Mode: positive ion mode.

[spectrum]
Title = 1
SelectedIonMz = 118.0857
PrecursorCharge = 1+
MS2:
Masse 58.065 Int. 10000 <C3H8N+ (loss of C2H4O2)>
Masse 60.988 Int. 1418
Masse 56.048 Int. 1133
Masse 55.936 Int. 870
Masse 57.932 Int. 592
Masse 50.017 Int. 391
Interpretation: The ion is C5H12NO2+. Observed at 1.2 min.

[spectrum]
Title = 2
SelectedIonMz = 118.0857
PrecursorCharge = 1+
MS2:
Masse 58.064 Int. 10000 <C3H8N+ (loss of C2H4O2)>
Masse 56.048 Int. 1486 <C3H6N+ (loss of C2H6O2)>
Masse 79.942 Int. 1425
Masse 51.020 Int. 1292
Masse 63.021 Int. 1207
Masse 59.067 Int. 1118
Masse 53.940 Int. 283
Interpretation: The ion is C5H12NO2+. Observed at 1.4 min.

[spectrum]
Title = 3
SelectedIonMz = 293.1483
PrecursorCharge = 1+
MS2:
Masse 131.057 Int. 10000
Masse 147.089 Int. 6553
Masse 132.067 Int. 6099
Masse 56.047 Int. 3237
Masse 93.071 Int. 3152 <C7H9+>
Masse 80.051 Int. 2700
Masse 57.032 Int. 2690 <C3H5O+>
Masse 104.046 Int. 1713
Masse 77.038 Int. 1693 <C6H5+>
Masse 71.011 Int. 1175 <C3H3O2+>
Masse 152.060 Int. 1088
Masse 190.066 Int. 970 <C14H8N+ (loss of CH13NO4)>
Masse 51.940 Int. 947
Masse 91.053 Int. 914 <C7H7+>
Masse 148.096 Int. 764 <C6H14NO3+ (loss of C9H7NO)>
Masse 58.064 Int. 597 <C3H8N+>
Masse 133.073 Int. 544
Masse 55.051 Int. 460
Interpretation: C15H21N2O4+; most likely C15H20N2O4 as [M+H]+. No structure assigned. Observed at 1.5 min.

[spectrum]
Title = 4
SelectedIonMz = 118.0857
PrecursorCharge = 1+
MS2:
Masse 58.064 Int. 10000 <C3H8N+ (loss of C2H4O2)>
Masse 61.009 Int. 2389
Masse 50.015 Int. 1166
Masse 55.937 Int. 632
Masse 90.904 Int. 302
Interpretation: The ion is C5H12NO2+. Observed at 1.5 min.

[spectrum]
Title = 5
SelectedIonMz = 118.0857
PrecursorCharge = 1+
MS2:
Masse 58.065 Int. 10000 <C3H8N+ (loss of C2H4O2)>
Masse 90.905 Int. 2407
Masse 51.022 Int. 2257 <C4H3+ (loss of CH9NO2)>
Masse 50.017 Int. 2219
Masse 55.933 Int. 385
Interpretation: The ion is C5H12NO2+. Observed at 1.5 min.

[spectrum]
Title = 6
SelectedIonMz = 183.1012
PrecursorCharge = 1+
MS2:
Masse 51.022 Int. 10000 <C4H3+ (loss of C6H12O3)>
Masse 77.037 Int. 8501 <C6H5+ (loss of C4H10O3)>
Masse 53.037 Int. 7510 <C4H5+ (loss of C6H10O3)>
Masse 65.036 Int. 4041
Masse 78.043 Int. 3547
Masse 52.027 Int. 2742
Masse 54.004 Int. 2021
Masse 63.024 Int. 1832 <C5H3+ (loss of C5H12O3)>
Masse 89.036 Int. 1442
Masse 55.053 Int. 1360 <C4H7+ (loss of C6H8O3)>
Masse 79.056 Int. 1212
Masse 69.032 Int. 989 <C4H5O+ (loss of C6H10O2)>
Masse 74.012 Int. 585
Masse 68.995 Int. 340
Interpretation: C10H15O3+; most likely C10H14O3 as [M+H]+. No structure assigned. Observed at 1.6 min.

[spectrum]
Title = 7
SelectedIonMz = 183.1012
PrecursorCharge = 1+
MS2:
Masse 51.023 Int. 10000 <C4H3+ (loss of C6H12O3)>
Masse 77.039 Int. 5635 <C6H5+ (loss of C4H10O3)>
Masse 53.037 Int. 3743 <C4H5+ (loss of C6H10O3)>
Masse 67.051 Int. 2935
Masse 75.027 Int. 2676
Masse 65.038 Int. 2302 <C5H5+ (loss of C5H10O3)>
Masse 91.055 Int. 2056 <C7H7+ (loss of C3H8O3)>
Masse 82.002 Int. 1810
Masse 78.044 Int. 1639
Masse 54.047 Int. 1602
Masse 79.051 Int. 1082
Masse 111.040 Int. 773
Masse 68.998 Int. 679 <C3HO2+ (loss of C7H14O)>
Masse 80.940 Int. 302
Interpretation: C10H15O3+; most likely C10H14O3 as [M+H]+. No structure assigned. Observed at 1.6 min.

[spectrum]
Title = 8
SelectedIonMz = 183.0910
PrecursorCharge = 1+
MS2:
Masse 53.038 Int. 10000 <C4H5+ (loss of C8H6N2)>
Masse 51.023 Int. 9243 <C4H3+ (loss of C8H8N2)>
Masse 139.053 Int. 7002 <C11H7+ (loss of CH4N2)>
Masse 65.037 Int. 6152 <C5H5+ (loss of C7H6N2)>
Masse 63.021 Int. 5688
Masse 87.023 Int. 5381
Masse 127.053 Int. 4980 <C10H7+ (loss of C2H4N2)>
Masse 101.041 Int. 4402
Masse 128.055 Int. 4268
Masse 77.040 Int. 3408
Masse 115.053 Int. 3005 <C9H7+ (loss of C3H4N2)>
Masse 113.036 Int. 2603
Masse 140.051 Int. 2440
Masse 75.021 Int. 2374
Masse 88.027 Int. 2191
Masse 64.017 Int. 2070 <C4H2N+ (loss of C8H9N)>
Masse 154.063 Int. 2030
Masse 90.033 Int. 2001 <C6H4N+ (loss of C6H7N)>
Interpretation: C12H11N2+; most likely C12H10N2 as [M+H]+. No structure assigned. Observed at 1.7 min.
Possible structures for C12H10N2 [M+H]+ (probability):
- 5,10-dihydrophenazine, c1ccc2c(c1)Nc1ccccc1N2: 0.25
- 4-N-phenylcyclohexa-2,5-diene-1,4-diimine, N=C1C=CC(=Nc2ccccc2)C=C1: 0.04
- 9H-carbazol-3-amine, Nc1ccc2[nH]c3ccccc3c2c1: 0.04
- other: 0.67

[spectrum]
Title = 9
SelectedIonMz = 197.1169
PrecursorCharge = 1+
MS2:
Masse 77.039 Int. 10000 <C6H5+ (loss of C5H12O3)>
Masse 55.016 Int. 7427 <C3H3O+ (loss of C8H14O2)>
Masse 65.038 Int. 6855 <C5H5+ (loss of C6H12O3)>
Masse 53.037 Int. 5645 <C4H5+ (loss of C7H12O3)>
Masse 51.022 Int. 4841 <C4H3+ (loss of C7H14O3)>
Masse 52.029 Int. 3464
Masse 79.050 Int. 3350
Masse 113.036 Int. 2081
Masse 95.051 Int. 1959
Masse 68.994 Int. 1812
Masse 89.040 Int. 1458
Masse 54.045 Int. 1416
Masse 107.044 Int. 1288
Masse 67.051 Int. 1078
Masse 106.080 Int. 975
Masse 80.020 Int. 872
Masse 93.032 Int. 714 <C6H5O+ (loss of C5H12O2)>
Interpretation: C11H17O3+; most likely C11H16O3 as [M+H]+. No structure assigned. Observed at 1.7 min.

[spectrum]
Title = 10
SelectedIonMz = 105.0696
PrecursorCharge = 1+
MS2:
Masse 50.014 Int. 10000
Masse 51.021 Int. 5562
Masse 63.021 Int. 5435 <C5H3+ (loss of C3H6)>
Masse 61.007 Int. 4153
Masse 77.038 Int. 2281 <C6H5+ (loss of C2H4)>
Masse 62.013 Int. 1842
Masse 78.038 Int. 1719
Masse 74.012 Int. 1650
Masse 52.012 Int. 391
Interpretation: The ion is C8H9+. Observed at 1.9 min.

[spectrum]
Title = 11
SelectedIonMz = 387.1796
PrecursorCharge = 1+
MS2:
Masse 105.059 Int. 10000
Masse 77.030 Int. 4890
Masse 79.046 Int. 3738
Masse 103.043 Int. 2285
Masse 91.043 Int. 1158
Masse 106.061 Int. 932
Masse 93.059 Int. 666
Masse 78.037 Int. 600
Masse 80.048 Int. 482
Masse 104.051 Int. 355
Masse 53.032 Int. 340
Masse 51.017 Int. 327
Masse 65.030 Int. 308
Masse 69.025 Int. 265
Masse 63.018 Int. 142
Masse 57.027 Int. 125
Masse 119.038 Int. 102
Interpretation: Unknown. Observed at 1.9 min.

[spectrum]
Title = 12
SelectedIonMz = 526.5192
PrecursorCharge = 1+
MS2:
Masse 57.070 Int. 10000 <C4H9+>
Masse 70.064 Int. 3933
Masse 88.076 Int. 2832
Masse 71.085 Int. 2262 <C5H11+>
Masse 55.054 Int. 981 <C4H7+>
Masse 102.089 Int. 966
Masse 73.029 Int. 812 <C3H5O2+>
Masse 81.067 Int. 776
Masse 58.068 Int. 652
Masse 95.084 Int. 645 <C7H11+>
Masse 283.259 Int. 621 <C18H35O2+>
Masse 106.083 Int. 571
Masse 67.053 Int. 562 <C5H7+>
Masse 85.089 Int. 509
Masse 103.090 Int. 471
Masse 69.069 Int. 469 <C5H9+>
Masse 85.101 Int. 424 <C6H13+>
Masse 110.987 Int. 385
Interpretation: The ion is C33H68NO3+. Observed at 2.1 min.

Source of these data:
Organism: Antarctic bacteria
Acquired on: Agilent QTOF
This injection: treatment: lipopolysaccharide (LPS); medium: ISP4
Data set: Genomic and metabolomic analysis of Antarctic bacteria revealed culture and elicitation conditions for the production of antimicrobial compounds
Keywords: Metabolome, Antarctic, Bacteria
